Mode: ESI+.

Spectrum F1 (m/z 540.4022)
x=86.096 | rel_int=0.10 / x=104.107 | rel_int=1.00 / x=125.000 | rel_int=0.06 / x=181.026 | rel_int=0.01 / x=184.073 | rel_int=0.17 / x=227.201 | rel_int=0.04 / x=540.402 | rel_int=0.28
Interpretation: The ion is C27H59NO7P+. Class: Glycerophospholipids. RT 5.4 min.
Peak formulas, by exact mass: 86.096: C5H12N+; 104.107: C5H14NO+; 125.000: C2H6O4P+; 184.073: C5H15NO4P+; 540.402: C27H59NO7P+ (precursor)

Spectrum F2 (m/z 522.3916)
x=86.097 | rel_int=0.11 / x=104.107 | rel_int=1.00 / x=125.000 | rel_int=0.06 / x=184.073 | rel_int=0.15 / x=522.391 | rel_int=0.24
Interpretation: [M+H]+ of LPC O-19:1, C27H56NO6P. RT 5.5 min.
Peak formulas, by exact mass: 86.097: C5H12N+; 104.107: C5H14NO+; 125.000: C2H6O4P+; 184.073: C5H15NO4P+; 522.391: C27H57NO6P+ (precursor)

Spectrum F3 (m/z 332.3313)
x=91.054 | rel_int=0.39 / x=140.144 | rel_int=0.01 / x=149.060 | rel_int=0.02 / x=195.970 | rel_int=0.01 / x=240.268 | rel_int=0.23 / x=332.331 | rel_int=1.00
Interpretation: Benzyl-dimethyl-tetradecylammonium, CCCCCCCCCCCCCC[N+](C)(C)Cc1ccccc1 or a close isomer (C23H42N, [M]+). Class: Benzene and substituted derivatives. RT 5.5 min.
Peak formulas, by exact mass: 91.054: C7H7+; 240.268: C16H34N+ loss of C7H8; 332.331: C23H42N+ (precursor)
Possible structures for C23H42N [M]+ (probability): 99% Benzyl-dimethyl-tetradecylammonium, CCCCCCCCCCCCCC[N+](C)(C)Cc1ccccc1; 1% none of these

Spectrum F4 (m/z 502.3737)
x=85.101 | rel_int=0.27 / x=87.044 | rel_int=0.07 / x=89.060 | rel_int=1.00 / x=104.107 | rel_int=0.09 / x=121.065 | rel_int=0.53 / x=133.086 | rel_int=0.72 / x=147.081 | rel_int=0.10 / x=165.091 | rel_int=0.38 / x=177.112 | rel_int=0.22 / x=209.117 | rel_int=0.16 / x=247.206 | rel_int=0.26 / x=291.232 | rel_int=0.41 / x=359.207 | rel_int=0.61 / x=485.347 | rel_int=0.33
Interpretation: The ion is C27H52NO7+. Class: Benzene and substituted derivatives. RT 5.5 min.
Peak formulas, by exact mass: 85.101: C6H13+; 87.044: C4H7O2+; 121.065: C8H9O+; 147.081: C10H11O+; 165.091: C10H13O2+; 209.117: C12H17O3+; 247.206: C17H27O+; 359.207: C18H31O7+; 485.347: C27H49O7+ loss of NH3

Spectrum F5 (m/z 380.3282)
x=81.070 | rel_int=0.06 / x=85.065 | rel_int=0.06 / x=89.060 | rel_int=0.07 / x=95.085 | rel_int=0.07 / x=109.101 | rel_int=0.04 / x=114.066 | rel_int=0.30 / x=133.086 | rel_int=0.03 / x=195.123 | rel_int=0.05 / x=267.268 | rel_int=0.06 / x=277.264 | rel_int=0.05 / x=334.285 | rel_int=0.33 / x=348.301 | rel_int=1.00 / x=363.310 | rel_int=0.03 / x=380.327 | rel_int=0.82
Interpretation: The ion is C22H42N3O2+. RT 5.6 min.
Peak formulas, by exact mass: 81.070: C6H9+; 85.065: C5H9O+; 95.085: C7H11+; 114.066: C4H8N3O+; 267.268: C18H35O+; 277.264: C18H33N2+; 334.285: C20H36N3O+ loss of C2H6O; 348.301: C21H38N3O+ loss of CH4O; 380.327: C22H42N3O2+ (precursor)

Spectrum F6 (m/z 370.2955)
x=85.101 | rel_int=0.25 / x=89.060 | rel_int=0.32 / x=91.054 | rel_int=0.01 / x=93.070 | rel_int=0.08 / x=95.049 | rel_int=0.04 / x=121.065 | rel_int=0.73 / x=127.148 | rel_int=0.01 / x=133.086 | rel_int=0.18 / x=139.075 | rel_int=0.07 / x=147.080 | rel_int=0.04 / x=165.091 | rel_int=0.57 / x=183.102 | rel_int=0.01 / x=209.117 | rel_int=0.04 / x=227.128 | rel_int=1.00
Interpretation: C21H40NO4+; most likely C21H36O4 as [M+NH4]+. No structure assigned. Class: Phenol ethers. RT 5.6 min.
Peak formulas, by exact mass: 85.101: C6H13+; 93.070: C7H9+; 121.065: C8H9O+; 139.075: C8H11O2+; 147.080: C10H11O+; 165.091: C10H13O2+; 227.128: C12H19O4+
Possible structures for C21H36O4 [M+NH4]+ (probability): 29% CCCCCCC(C)(C)c1ccc(OCCOCCOCCO)cc1; 71% none of these

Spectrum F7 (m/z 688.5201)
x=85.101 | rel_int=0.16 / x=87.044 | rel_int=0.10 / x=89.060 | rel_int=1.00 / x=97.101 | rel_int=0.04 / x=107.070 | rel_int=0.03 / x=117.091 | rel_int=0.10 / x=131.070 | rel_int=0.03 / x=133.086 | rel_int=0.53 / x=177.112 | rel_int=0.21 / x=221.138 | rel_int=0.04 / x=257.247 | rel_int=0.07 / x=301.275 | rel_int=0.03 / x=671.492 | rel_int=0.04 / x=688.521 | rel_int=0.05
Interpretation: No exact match. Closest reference: Polidocanol, CCCCCCCCCCCCOCCOCCOCCOCCOCCOCCOCCOCCOCCO ([M+NH4]+ 600.4681), shifted by +88.0524 (+C4H8O2). So [M+NH4]+ of C34H70O12. Treat the relationship as a lead only. RT 5.6 min.
Peak formulas, by exact mass: 85.101: C6H13+; 87.044: C4H7O2+; 89.060: C4H9O2+; 97.101: C7H13+; 107.070: C4H11O3+; 117.091: C6H13O2+; 131.070: C6H11O3+; 133.086: C6H13O3+; 177.112: C8H17O4+; 221.138: C10H21O5+; 257.247: C16H33O2+; 301.275: C18H37O3+; 671.492: C34H71O12+ loss of NH3; 688.521: C34H74NO12+ (precursor)

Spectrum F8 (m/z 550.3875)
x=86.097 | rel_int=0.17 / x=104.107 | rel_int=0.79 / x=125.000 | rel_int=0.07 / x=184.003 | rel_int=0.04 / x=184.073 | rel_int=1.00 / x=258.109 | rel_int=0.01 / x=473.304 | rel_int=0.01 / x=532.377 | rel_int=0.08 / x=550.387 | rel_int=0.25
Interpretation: lysophosphatidylcholine; LPC 20:1; C28H56NO7P; [M+H]+. The chain is known only by its carbons and double bonds. RT 5.6 min.
Peak formulas, by exact mass: 86.097: C5H12N+; 104.107: C5H14NO+; 125.000: C2H6O4P+; 184.073: C5H15NO4P+; 532.377: C28H55NO6P+ loss of H2O; 550.387: C28H57NO7P+ (precursor)

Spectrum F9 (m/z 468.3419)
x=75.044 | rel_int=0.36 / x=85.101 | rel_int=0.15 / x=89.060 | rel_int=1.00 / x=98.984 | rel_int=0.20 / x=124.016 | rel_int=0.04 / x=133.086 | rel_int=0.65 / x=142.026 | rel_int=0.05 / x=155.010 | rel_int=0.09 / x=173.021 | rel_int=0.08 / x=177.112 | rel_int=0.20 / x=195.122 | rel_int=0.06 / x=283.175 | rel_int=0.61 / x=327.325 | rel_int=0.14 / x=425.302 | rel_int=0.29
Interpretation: The ion is C23H51NO6P+. Class: Glycerophospholipids. RT 5.6 min.
Peak formulas, by exact mass: 75.044: C3H7O2+; 85.101: C6H13+; 98.984: H4O4P+; 124.016: C2H7NO3P+; 142.026: C2H9NO4P+; 155.010: C3H8O5P+; 173.021: C3H10O6P+; 327.325: C21H43O2+; 425.302: C21H46O6P+ loss of C2H5N

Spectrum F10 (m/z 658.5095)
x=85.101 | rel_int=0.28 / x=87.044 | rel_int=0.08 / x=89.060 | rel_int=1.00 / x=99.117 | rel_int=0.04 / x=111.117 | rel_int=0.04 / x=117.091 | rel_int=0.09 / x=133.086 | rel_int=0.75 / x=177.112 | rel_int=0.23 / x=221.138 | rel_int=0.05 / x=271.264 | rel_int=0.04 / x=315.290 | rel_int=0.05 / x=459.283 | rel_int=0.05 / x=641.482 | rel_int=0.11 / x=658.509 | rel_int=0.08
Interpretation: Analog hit: Polidocanol | CCCCCCCCCCCCOCCOCCOCCOCCOCCOCCOCCOCCOCCO | [M+NH4]+ | delta +58.0419 | +C3H6O. Likely C33H68O11, observed as [M+NH4]+. The link is tentative. RT 5.6 min.
Peak formulas, by exact mass: 85.101: C6H13+; 87.044: C4H7O2+; 89.060: C4H9O2+; 99.117: C7H15+; 111.117: C8H15+; 117.091: C6H13O2+; 133.086: C6H13O3+; 177.112: C8H17O4+; 221.138: C10H21O5+; 271.264: C17H35O2+; 315.290: C19H39O3+; 641.482: C33H69O11+ loss of NH3; 658.509: C33H72NO11+ (precursor)

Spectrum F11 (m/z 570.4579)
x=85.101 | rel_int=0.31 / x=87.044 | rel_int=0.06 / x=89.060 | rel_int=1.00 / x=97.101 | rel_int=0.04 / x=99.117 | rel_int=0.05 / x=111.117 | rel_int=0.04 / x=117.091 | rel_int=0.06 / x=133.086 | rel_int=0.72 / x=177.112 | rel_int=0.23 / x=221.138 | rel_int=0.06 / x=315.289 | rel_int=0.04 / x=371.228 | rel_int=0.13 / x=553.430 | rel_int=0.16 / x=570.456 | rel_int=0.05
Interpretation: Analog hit: Polidocanol | CCCCCCCCCCCCOCCOCCOCCOCCOCCOCCOCCOCCOCCO | [M+NH4]+ | delta -30.0106 | -CH2O. Likely C29H60O9, observed as [M+NH4]+. The link is tentative. RT 5.7 min.
Peak formulas, by exact mass: 85.101: C6H13+; 87.044: C4H7O2+; 89.060: C4H9O2+; 97.101: C7H13+; 99.117: C7H15+; 111.117: C8H15+; 117.091: C6H13O2+; 133.086: C6H13O3+; 177.112: C8H17O4+; 221.138: C10H21O5+; 371.228: C16H35O9+; 553.430: C29H61O9+ loss of NH3; 570.456: C29H64NO9+ (precursor)

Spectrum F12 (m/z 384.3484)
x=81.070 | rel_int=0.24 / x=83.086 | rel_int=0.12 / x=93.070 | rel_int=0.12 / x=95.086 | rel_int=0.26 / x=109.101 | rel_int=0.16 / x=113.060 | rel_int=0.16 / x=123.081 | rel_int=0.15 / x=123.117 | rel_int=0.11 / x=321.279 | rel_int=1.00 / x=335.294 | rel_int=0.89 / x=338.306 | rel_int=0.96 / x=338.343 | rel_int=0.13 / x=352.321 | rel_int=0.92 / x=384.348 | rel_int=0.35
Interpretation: C23H46NO3+; most likely C23H45NO3 as [M+H]+. No structure assigned. RT 5.7 min.
Peak formulas, by exact mass: 81.070: C6H9+; 83.086: C6H11+; 93.070: C7H9+; 95.086: C7H11+; 109.101: C8H13+; 113.060: C6H9O2+; 123.081: C8H11O+; 123.117: C9H15+; 321.279: C21H37O2+ loss of C2H9NO; 335.294: C22H39O2+ loss of CH7NO; 338.306: C21H40NO2+ loss of C2H6O; 338.343: C22H44NO+ loss of CH2O2; 352.321: C22H42NO2+ loss of CH4O; 384.348: C23H46NO3+ (precursor)

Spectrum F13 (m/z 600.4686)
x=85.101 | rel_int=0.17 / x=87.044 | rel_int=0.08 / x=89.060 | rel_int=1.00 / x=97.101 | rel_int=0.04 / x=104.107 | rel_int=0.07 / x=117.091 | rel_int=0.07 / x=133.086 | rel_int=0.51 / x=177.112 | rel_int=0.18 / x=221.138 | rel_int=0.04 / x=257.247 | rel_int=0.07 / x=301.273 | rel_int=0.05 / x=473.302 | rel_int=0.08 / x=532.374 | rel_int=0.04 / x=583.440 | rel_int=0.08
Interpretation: The ion is C30H66NO10+. Class: Organooxygen compounds. RT 5.7 min.
Peak formulas, by exact mass: 85.101: C6H13+; 87.044: C4H7O2+; 89.060: C4H9O2+; 117.091: C6H13O2+; 133.086: C6H13O3+; 177.112: C8H17O4+; 257.247: C16H33O2+; 301.273: C18H37O3+; 583.440: C30H63O10+ loss of NH3

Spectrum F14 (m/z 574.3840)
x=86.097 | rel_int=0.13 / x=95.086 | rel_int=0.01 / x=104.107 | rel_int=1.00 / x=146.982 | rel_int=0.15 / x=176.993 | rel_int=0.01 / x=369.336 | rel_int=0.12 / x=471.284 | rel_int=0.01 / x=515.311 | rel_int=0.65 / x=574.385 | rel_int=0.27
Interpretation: C28H58NNaO7P+; most likely C28H58NO7P as [M+Na]+. No structure assigned. Class: Glycerophospholipids. RT 5.7 min.
Peak formulas, by exact mass: 86.097: C5H12N+; 104.107: C5H14NO+; 146.982: C2H5NaO4P+; 369.336: C23H45O3+; 515.311: C25H49NaO7P+ loss of C3H9N; 574.385: C28H58NNaO7P+ (precursor)

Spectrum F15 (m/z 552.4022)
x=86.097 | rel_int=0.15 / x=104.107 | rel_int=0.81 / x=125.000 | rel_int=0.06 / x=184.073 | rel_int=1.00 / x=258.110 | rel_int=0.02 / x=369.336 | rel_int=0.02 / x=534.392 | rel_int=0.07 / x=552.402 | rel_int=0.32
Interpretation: lysophosphatidylcholine; LPC 20:0; C28H58NO7P; [M+H]+. Branching and the place of the chain on the backbone are not determined. RT 5.7 min.
Peak formulas, by exact mass: 86.097: C5H12N+; 104.107: C5H14NO+; 125.000: C2H6O4P+; 184.073: C5H15NO4P+; 534.392: C28H57NO6P+ loss of H2O; 552.402: C28H59NO7P+ (precursor)

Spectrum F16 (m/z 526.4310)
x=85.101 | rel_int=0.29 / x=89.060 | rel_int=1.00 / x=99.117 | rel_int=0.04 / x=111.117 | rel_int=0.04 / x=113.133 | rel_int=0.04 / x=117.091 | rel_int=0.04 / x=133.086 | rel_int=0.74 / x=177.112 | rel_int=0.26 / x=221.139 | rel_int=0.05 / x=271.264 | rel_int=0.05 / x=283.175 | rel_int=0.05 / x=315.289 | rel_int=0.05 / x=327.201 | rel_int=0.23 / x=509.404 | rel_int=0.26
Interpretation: C27H60NO8+; most likely C27H56O8 as [M+NH4]+. No structure assigned. Class: Organooxygen compounds. RT 5.7 min.
Peak formulas, by exact mass: 85.101: C6H13+; 99.117: C7H15+; 111.117: C8H15+; 113.133: C8H17+; 117.091: C6H13O2+; 271.264: C17H35O2+; 283.175: C12H27O7+; 327.201: C14H31O8+; 509.404: C27H57O8+ loss of NH3
Possible structures for C27H56O8 [M+NH4]+ (probability): 19% CCCCCCCCCCCCCOCCOCCOCCOCCOCCOCCOCCO; 10% CCCCCCCCCCCC(C)OCCOCCOCCOCCOCCOCCOCCO (in silico); 71% none of these

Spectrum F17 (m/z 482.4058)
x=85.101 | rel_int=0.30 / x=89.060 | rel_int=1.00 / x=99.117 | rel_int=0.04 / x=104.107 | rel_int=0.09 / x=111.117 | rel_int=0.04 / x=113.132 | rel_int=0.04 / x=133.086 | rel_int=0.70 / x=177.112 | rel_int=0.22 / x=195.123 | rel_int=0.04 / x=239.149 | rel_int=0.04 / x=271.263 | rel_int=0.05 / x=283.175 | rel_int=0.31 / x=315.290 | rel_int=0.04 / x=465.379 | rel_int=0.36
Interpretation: C25H56NO7+; most likely C25H52O7 as [M+NH4]+. No structure assigned. Class: Organooxygen compounds. RT 5.8 min.
Peak formulas, by exact mass: 85.101: C6H13+; 113.132: C8H17+; 195.123: C8H19O5+; 283.175: C12H27O7+; 465.379: C25H53O7+ loss of NH3
Possible structures for C25H52O7 [M+NH4]+ (probability): 30% CCCCCCCCCCCCCOCCOCCOCCOCCOCCOCCO; 9% CC(C)CCCCCCCCCCOCCOCCOCCOCCOCCOCCO; 61% none of these

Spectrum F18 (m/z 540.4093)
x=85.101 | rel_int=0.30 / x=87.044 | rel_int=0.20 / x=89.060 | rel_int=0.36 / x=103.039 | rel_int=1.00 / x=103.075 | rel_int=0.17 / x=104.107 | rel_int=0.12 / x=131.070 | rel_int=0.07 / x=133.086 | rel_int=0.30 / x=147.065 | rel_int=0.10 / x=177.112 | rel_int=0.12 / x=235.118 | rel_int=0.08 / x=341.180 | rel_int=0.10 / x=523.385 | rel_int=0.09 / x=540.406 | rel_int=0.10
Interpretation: C27H58NO9+; most likely C27H54O9 as [M+NH4]+. No structure assigned. Class: Carboxylic acids and derivatives. RT 5.8 min.
Peak formulas, by exact mass: 85.101: C6H13+; 87.044: C4H7O2+; 89.060: C4H9O2+; 103.039: C4H7O3+; 103.075: C5H11O2+; 131.070: C6H11O3+; 133.086: C6H13O3+; 147.065: C6H11O4+; 177.112: C8H17O4+; 235.118: C10H19O6+; 341.180: C14H29O9+; 523.385: C27H55O9+ loss of NH3; 540.406: C27H58NO9+ (precursor)
Possible structures for C27H54O9 [M+NH4]+ (probability): 13% CCCCCCCCCCCCCOCCOCCOCCOCCOCCOCCOCC(=O)O; 87% none of these

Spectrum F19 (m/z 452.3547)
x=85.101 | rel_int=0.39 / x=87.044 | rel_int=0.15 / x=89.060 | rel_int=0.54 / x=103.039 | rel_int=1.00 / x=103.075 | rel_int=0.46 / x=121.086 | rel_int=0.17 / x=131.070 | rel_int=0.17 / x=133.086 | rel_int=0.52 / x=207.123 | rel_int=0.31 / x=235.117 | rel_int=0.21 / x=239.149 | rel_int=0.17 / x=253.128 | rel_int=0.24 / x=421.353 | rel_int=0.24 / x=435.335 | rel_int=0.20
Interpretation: C23H50NO7+; most likely C23H46O7 as [M+NH4]+. No structure assigned. Class: Carboxylic acids and derivatives. RT 5.8 min.
Peak formulas, by exact mass: 85.101: C6H13+; 87.044: C4H7O2+; 89.060: C4H9O2+; 103.039: C4H7O3+; 103.075: C5H11O2+; 121.086: C5H13O3+; 131.070: C6H11O3+; 133.086: C6H13O3+; 207.123: C9H19O5+; 235.117: C10H19O6+; 239.149: C10H23O6+; 253.128: C10H21O7+

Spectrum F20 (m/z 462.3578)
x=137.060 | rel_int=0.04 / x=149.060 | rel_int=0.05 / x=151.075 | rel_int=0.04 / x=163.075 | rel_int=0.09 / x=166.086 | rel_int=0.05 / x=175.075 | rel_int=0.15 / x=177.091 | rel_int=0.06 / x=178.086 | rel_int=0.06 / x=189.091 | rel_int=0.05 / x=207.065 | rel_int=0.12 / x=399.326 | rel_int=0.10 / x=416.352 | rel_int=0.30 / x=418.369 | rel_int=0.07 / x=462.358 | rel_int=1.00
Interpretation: The ion is C28H48NO4+. RT 5.9 min.
Peak formulas, by exact mass: 137.060: C8H9O2+; 149.060: C9H9O2+; 151.075: C9H11O2+; 163.075: C10H11O2+; 166.086: C9H12NO2+; 175.075: C11H11O2+; 177.091: C11H13O2+; 178.086: C10H12NO2+; 189.091: C12H13O2+; 207.065: C11H11O4+; 399.326: C27H43O2+ loss of CH5NO2; 416.352: C27H46NO2+ loss of CH2O2; 418.369: C27H48NO2+ loss of CO2; 462.358: C28H48NO4+ (precursor)

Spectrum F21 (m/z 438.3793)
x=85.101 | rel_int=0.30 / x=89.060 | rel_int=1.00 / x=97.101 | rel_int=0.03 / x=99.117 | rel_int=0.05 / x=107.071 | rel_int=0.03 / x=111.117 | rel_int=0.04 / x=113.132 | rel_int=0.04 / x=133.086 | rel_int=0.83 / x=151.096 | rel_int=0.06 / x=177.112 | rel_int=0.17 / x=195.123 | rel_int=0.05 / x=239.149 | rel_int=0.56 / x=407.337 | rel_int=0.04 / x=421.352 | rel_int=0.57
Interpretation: C23H52NO6+; most likely C23H48O6 as [M+NH4]+. No structure assigned. Class: Organooxygen compounds. RT 5.9 min.
Peak formulas, by exact mass: 85.101: C6H13+; 99.117: C7H15+; 111.117: C8H15+; 113.132: C8H17+; 151.096: C6H15O4+; 195.123: C8H19O5+; 239.149: C10H23O6+; 421.352: C23H49O6+ loss of NH3
Possible structures for C23H48O6 [M+NH4]+ (probability): 30% 2-[2-[2-[2-(2-tridecoxyethoxy)ethoxy]ethoxy]ethoxy]ethanol, CCCCCCCCCCCCCOCCOCCOCCOCCOCCO; 70% none of these

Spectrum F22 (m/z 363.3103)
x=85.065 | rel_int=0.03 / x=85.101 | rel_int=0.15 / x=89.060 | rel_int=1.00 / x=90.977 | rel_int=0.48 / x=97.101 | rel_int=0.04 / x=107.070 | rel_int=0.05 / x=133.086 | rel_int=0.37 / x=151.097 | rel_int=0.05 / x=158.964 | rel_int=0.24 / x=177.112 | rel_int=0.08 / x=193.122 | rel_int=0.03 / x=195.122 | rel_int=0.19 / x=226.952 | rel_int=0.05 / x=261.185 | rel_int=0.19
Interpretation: C20H43O5+; most likely C20H42O5 as [M+H]+. No structure assigned. Class: Organooxygen compounds. RT 5.9 min.
Peak formulas, by exact mass: 85.101: C6H13+; 107.070: C4H11O3+; 151.097: C6H15O4+; 195.122: C8H19O5+
Possible structures for C20H42O5 [M+H]+ (probability): 30% 3,6,9,12-Tetraoxatetracosan-1-ol, CCCCCCCCCCCCOCCOCCOCCOCCO; 3% 2-[2-[2-[2-(3-methylundecoxy)ethoxy]ethoxy]ethoxy]ethanol, CCCCCCCCC(C)CCOCCOCCOCCOCCO; 3% 2-[2-[2-(2-dodecan-2-yloxyethoxy)ethoxy]ethoxy]ethanol, CCCCCCCCCCC(C)OCCOCCOCCOCCO; 64% none of these

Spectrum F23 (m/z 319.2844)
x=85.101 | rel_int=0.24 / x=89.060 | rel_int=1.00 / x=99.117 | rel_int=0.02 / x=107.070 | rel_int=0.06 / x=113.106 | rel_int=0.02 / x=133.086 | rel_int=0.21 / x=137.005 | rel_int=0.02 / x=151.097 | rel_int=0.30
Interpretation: Tentative: Triethylene Glycol Monododecyl Ether (C18H38O4, [M+H]+), CCCCCCCCCCCCOCCOCCOCCO, or a close isomer. Branching and double-bond position are not determined by this spectrum. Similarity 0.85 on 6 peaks. RT 5.9 min.
Peak formulas, by exact mass: 85.101: C6H13+; 99.117: C7H15+; 107.070: C4H11O3+; 151.097: C6H15O4+

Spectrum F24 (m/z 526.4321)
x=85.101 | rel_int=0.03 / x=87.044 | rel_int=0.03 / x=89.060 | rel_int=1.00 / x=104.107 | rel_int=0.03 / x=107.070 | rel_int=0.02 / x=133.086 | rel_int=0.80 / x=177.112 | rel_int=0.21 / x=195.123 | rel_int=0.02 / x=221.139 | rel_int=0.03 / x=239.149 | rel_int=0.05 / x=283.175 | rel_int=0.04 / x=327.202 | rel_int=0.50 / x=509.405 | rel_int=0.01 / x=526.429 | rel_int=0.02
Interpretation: C27H60NO8+; most likely C27H56O8 as [M+NH4]+. No structure assigned. Class: Organooxygen compounds. RT 6.1 min.
Peak formulas, by exact mass: 239.149: C10H23O6+; 327.202: C14H31O8+; 526.429: C27H60NO8+ (precursor)
Possible structures for C27H56O8 [M+NH4]+ (probability): 19% CCCCCCCCCCCCCOCCOCCOCCOCCOCCOCCOCCO; 10% CCCCCCCCCCCC(C)OCCOCCOCCOCCOCCOCCOCCO (in silico); 71% none of these

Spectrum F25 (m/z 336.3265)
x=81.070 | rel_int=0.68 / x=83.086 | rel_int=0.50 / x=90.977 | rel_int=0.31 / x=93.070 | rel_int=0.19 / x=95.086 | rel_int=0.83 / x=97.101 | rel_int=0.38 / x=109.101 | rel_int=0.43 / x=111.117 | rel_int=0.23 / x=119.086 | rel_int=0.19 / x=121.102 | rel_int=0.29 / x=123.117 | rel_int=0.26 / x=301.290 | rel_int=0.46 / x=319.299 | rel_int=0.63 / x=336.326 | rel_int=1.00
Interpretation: C22H42NO+; most likely C22H41NO as [M+H]+. No structure assigned. RT 6.1 min.
Peak formulas, by exact mass: 81.070: C6H9+; 83.086: C6H11+; 93.070: C7H9+; 95.086: C7H11+; 97.101: C7H13+; 109.101: C8H13+; 111.117: C8H15+; 119.086: C9H11+; 121.102: C9H13+; 123.117: C9H15+; 301.290: C22H37+ loss of H2O + NH3; 319.299: C22H39O+ loss of NH3; 336.326: C22H42NO+ (precursor)

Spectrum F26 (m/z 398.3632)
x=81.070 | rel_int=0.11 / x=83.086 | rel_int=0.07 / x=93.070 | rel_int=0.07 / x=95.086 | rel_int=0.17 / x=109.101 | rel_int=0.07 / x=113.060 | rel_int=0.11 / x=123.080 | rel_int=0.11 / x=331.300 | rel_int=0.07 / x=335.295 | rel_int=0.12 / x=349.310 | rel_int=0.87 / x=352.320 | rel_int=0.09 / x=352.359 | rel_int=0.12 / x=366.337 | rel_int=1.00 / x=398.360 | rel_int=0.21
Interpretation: The ion is C24H48NO3+. RT 6.1 min.
Peak formulas, by exact mass: 81.070: C6H9+; 83.086: C6H11+; 93.070: C7H9+; 95.086: C7H11+; 109.101: C8H13+; 113.060: C6H9O2+; 123.080: C8H11O+; 331.300: C23H39O+ loss of CH9NO2; 335.295: C22H39O2+ loss of C2H9NO; 349.310: C23H41O2+ loss of CH7NO; 352.320: C22H42NO2+ loss of C2H6O; 352.359: C23H46NO+ loss of CH2O2; 366.337: C23H44NO2+ loss of CH4O; 398.360: C24H48NO3+ (precursor)

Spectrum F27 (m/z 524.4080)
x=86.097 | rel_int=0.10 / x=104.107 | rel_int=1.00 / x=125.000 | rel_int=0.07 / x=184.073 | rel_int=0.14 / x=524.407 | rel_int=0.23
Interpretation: The ion is C27H59NO6P+. Class: Glycerophospholipids. RT 6.2 min.
Peak formulas, by exact mass: 86.097: C5H12N+; 104.107: C5H14NO+; 125.000: C2H6O4P+; 184.073: C5H15NO4P+; 524.407: C27H59NO6P+ (precursor)

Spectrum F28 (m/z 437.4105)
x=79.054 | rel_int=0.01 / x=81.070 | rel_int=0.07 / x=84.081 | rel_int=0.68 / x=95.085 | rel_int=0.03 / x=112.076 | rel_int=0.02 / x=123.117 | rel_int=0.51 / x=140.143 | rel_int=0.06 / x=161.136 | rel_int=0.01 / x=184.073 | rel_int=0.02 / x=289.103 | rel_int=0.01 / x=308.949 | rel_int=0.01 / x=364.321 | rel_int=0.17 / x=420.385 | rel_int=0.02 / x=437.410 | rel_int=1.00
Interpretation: C27H53N2O2+; most likely C27H52N2O2 as [M+H]+. No structure assigned. RT 6.4 min.
Peak formulas, by exact mass: 81.070: C6H9+; 84.081: C5H10N+; 95.085: C7H11+; 123.117: C9H15+; 140.143: C9H18N+; 364.321: C23H42NO2+ loss of C4H11N; 437.410: C27H53N2O2+ (precursor)
Possible structures for C27H52N2O2 [M+H]+ (probability): 13% CCCCCCCCCCCCCCCCC(=O)C(=O)NC1CC(C)(C)NC(C)(C)C1 (in silico); 7% CCCCCCC(O)CC=CCCCCCCCC(=O)NC1CC(C)(C)NC(C)(C)C1 (in silico); 80% none of these

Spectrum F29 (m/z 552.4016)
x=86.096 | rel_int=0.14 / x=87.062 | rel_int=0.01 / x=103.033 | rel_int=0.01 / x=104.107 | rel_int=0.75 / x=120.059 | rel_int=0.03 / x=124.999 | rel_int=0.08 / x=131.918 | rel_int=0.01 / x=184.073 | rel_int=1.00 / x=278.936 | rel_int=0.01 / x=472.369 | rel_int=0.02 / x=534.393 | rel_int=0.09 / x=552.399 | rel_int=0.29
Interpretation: lysophosphatidylcholine; LPC 20:0; C28H58NO7P; [M+H]+. RT 6.4 min.
Peak formulas, by exact mass: 86.096: C5H12N+; 104.107: C5H14NO+; 124.999: C2H6O4P+; 184.073: C5H15NO4P+; 534.393: C28H57NO6P+ loss of H2O; 552.399: C28H59NO7P+ (precursor)

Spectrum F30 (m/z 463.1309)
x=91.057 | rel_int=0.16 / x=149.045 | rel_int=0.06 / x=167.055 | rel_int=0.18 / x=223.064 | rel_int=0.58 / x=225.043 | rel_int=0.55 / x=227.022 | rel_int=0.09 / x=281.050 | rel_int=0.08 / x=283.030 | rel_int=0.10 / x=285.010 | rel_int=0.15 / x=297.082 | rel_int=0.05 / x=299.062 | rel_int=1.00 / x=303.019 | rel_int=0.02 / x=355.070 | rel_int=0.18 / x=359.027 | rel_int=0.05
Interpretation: The ion is C23H22F3N2O3S+. RT 6.4 min.
Peak formulas, by exact mass: 91.057: C4H11S+; 299.062: C16H9F2N2O2+

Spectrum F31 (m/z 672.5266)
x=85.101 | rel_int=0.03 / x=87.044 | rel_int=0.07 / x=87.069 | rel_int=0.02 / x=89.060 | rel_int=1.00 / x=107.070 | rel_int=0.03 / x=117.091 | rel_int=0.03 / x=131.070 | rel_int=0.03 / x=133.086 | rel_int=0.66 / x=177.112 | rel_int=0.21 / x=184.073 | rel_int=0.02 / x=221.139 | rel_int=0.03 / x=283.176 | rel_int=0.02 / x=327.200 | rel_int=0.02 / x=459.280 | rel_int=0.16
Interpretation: C34H74NO11+; most likely C34H70O11 as [M+NH4]+. No structure assigned. Class: Organooxygen compounds. RT 6.5 min.
Peak formulas, by exact mass: 87.044: C4H7O2+; 89.060: C4H9O2+; 133.086: C6H13O3+; 177.112: C8H17O4+; 459.280: C20H43O11+
Possible structures for C34H70O11 [M+NH4]+ (probability): 28% CCCCCCCCCCCCCCOCCOCCOCCOCCOCCOCCOCCOCCOCCOCCO; 5% CCCCCCCCCCCCC(C)OCCOCCOCCOCCOCCOCCOCCOCCOCCOCCO (in silico); 67% none of these

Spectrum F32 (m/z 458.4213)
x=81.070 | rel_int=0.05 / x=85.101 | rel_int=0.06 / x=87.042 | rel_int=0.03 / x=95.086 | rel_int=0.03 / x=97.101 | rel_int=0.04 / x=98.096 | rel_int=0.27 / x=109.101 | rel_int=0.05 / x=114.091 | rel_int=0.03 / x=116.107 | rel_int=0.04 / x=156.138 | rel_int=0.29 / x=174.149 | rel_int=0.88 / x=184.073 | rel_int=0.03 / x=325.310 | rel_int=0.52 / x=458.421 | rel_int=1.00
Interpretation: C27H56NO4+; most likely C27H55NO4 as [M+H]+. No structure assigned. Class: Fatty Acyls. RT 6.6 min.
Peak formulas, by exact mass: 81.070: C6H9+; 85.101: C6H13+; 97.101: C7H13+; 98.096: C6H12N+; 109.101: C8H13+; 116.107: C6H14NO+; 156.138: C9H18NO+; 174.149: C9H20NO2+; 325.310: C21H41O2+; 458.421: C27H56NO4+ (precursor)
Possible structures for C27H55NO4 [M+H]+ (probability): 10% CCCCCCCCCCCCCCCCCC(=O)OC(C)CN(CC(C)O)CC(C)O (in silico); 90% none of these

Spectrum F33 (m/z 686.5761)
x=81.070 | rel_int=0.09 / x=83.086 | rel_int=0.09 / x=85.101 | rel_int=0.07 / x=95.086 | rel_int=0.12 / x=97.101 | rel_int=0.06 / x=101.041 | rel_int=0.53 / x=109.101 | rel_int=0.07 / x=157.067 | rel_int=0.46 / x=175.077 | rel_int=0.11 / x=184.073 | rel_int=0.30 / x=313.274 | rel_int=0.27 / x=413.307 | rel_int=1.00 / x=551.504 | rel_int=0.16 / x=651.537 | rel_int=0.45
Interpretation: Level 3: DG 16:0_24:6 | C43H72O5 | [M+NH4]+. Chain lengths come from the fragments; sn-positions and double-bond positions are open. RT 6.7 min.
Peak formulas, by exact mass: 81.070: C6H9+; 83.086: C6H11+; 85.101: C6H13+; 95.086: C7H11+; 97.101: C7H13+; 109.101: C8H13+; 313.274: C19H37O3+; 413.307: C27H41O3+; 551.504: C35H67O4+; 651.537: C43H71O4+ loss of H2O + NH3

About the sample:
Organism: Tunicata
Acquired on: Q Exactive
Preparation in this study: Frozen tunicate tissue extracted with dichloromethane-methanol (2:1); reverse phase C18 LC, ESI positive, Q Exactive.
Method: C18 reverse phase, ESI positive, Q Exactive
Strain: Didemnum sp - Black and cream patch
Material: tunicate tissue
Extract: dichloromethane-methanol (2:1)
Dataset: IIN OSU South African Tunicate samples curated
